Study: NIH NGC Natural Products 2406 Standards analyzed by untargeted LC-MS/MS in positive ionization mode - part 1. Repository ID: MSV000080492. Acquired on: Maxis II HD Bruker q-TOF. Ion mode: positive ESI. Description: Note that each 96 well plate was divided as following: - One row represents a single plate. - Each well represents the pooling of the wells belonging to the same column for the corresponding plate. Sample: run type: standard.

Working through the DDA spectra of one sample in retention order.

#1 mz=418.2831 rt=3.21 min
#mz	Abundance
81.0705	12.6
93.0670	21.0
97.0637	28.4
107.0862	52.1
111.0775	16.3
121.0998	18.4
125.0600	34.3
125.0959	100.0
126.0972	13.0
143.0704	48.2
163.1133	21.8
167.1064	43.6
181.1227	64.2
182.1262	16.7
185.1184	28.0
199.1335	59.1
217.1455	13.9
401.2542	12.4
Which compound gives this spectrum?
Likely formula C21H36O7 ([M+NH4]+, ion C21H40NO7+). Class: Carboxylic acids and derivatives.
Assigned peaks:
- 81.0705 = C6H9+
- 97.0637 = C6H9O+
- 107.0862 = C8H11+
- 121.0998 = C9H13+
- 125.0600 = C7H9O2+
- 125.0959 = C8H13O+
- 143.0704 = C7H11O3+
- 163.1133 = C11H15O+
- 167.1064 = C10H15O2+
- 181.1227 = C11H17O2+
- 185.1184 = C10H17O3+
- 199.1335 = C11H19O3+
- 401.2542 = C21H37O7+ (loss of NH3)
Chance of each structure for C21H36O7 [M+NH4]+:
- Bonactin, CCC(O)CC1CCC(C(C)C(=O)OC(C)CC2CCC(C(C)C(=O)O)O2)O1, p=24%
- homononactyl nonactate, CCC(CC1CCC(C(C)C(=O)O)O1)OC(=O)C(C)C1CCC(CC(C)O)O1, p=8%
- Feigrisolide C, CCC(O)CC1CCC(O)C(C)C(=O)OC(C)CC2CCC(O2)C(C)C(=O)O1, p=7%
- other, p=61%

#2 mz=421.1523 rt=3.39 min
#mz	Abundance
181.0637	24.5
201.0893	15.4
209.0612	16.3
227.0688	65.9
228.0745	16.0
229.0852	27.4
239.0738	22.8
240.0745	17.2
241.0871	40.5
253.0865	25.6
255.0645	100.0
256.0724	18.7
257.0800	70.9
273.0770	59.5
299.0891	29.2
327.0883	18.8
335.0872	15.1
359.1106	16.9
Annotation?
Likely formula C21H24O9 ([M+H]+, ion C21H25O9+).
Assigned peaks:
- 181.0637 = C13H9O+
- 201.0893 = C13H13O2+
- 209.0612 = C14H9O2+
- 227.0688 = C14H11O3+
- 229.0852 = C14H13O3+
- 239.0738 = C8H15O8+
- 241.0871 = C15H13O3+
- 253.0865 = C16H13O3+
- 255.0645 = C15H11O4+
- 257.0800 = C15H13O4+
- 273.0770 = C15H13O5+
- 299.0891 = C17H15O5+
- 327.0883 = C18H15O6+ (loss of C3H10O3)
- 359.1106 = C19H19O7+ (loss of C2H6O2)
Chance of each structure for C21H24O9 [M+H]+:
- Chromomycinone, COC(C(=O)C(O)C(C)O)C1Cc2cc3cc(O)c(C)c(O)c3c(O)c2C(=O)C1O, p=50%
- Mensacarcin, COc1cccc2c1C(OC)C13OC1(C2=O)C(O)C(C)C(O)(C(=O)C1OC1C)C3O, p=3%
- other, p=47%

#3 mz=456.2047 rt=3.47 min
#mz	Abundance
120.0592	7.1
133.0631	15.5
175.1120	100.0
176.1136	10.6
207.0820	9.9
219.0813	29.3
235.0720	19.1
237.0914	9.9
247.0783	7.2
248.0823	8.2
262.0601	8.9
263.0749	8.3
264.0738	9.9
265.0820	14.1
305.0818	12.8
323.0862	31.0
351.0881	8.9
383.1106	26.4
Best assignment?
2-O-methylbutyrolactone I, COC(=O)C1(Cc2ccc(O)c(CC=C(C)C)c2)OC(=O)C(OC)=C1c1ccc(O)cc1 or a close isomer (C25H26O7, [M+NH4]+). Class: Phenylpropanoic acids.
Assigned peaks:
- 133.0631 = C9H9O+
- 175.1120 = C12H15O+
- 207.0820 = C15H11O+
- 219.0813 = C16H11O+
- 237.0914 = C16H13O2+
- 383.1106 = C21H19O7+ (loss of C4H11N)
Chance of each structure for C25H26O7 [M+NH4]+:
- 2-O-methylbutyrolactone I, COC(=O)C1(Cc2ccc(O)c(CC=C(C)C)c2)OC(=O)C(OC)=C1c1ccc(O)cc1, p=44%
- other, p=56%

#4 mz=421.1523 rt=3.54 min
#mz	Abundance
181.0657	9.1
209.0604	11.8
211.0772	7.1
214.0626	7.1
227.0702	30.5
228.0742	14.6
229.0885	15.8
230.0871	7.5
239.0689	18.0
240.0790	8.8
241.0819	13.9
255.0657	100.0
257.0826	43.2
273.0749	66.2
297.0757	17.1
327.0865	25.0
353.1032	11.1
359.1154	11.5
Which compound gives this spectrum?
Likely formula C21H24O9 ([M+H]+, ion C21H25O9+).
Assigned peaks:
- 181.0657 = C13H9O+
- 209.0604 = C14H9O2+
- 211.0772 = C14H11O2+
- 227.0702 = C14H11O3+
- 229.0885 = C14H13O3+
- 239.0689 = C15H11O3+
- 255.0657 = C15H11O4+
- 257.0826 = C15H13O4+
- 273.0749 = C15H13O5+
- 327.0865 = C18H15O6+ (loss of C3H10O3)
- 353.1032 = C20H17O6+ (loss of CH8O3)
- 359.1154 = C19H19O7+ (loss of C2H6O2)
Chance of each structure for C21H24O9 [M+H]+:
- Chromomycinone, COC(C(=O)C(O)C(C)O)C1Cc2cc3cc(O)c(C)c(O)c3c(O)c2C(=O)C1O, p=50%
- Mensacarcin, COc1cccc2c1C(OC)C13OC1(C2=O)C(O)C(C)C(O)(C(=O)C1OC1C)C3O, p=3%
- other, p=47%

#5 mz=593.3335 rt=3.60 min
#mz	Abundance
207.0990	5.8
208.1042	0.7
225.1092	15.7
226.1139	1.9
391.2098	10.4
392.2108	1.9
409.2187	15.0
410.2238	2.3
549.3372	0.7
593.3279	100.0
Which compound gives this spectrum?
Likely formula C30H50O10 ([M+Na]+, ion C30H50NaO10+). Class: Carboxylic acids and derivatives.
Assigned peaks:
- 207.0990 = C10H16NaO3+
- 225.1092 = C10H18NaO4+
- 549.3372 = C29H50NaO8+ (loss of CO2)
- 593.3279 = C30H50NaO10+ precursor
Chance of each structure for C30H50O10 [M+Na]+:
- CC(O)CC1CCC(C(C)C(=O)OC(C)CC2CCC(C(C)C(=O)OC(C)CC3CCC(C(C)C(=O)O)O3)O2)O1 (in silico), p=13%
- O=C(O)CCCCCCCCC(=O)OC(=O)CCCCCCCCC(=O)OC(=O)CCCCCCCCC(=O)O, p=8%
- other, p=79%
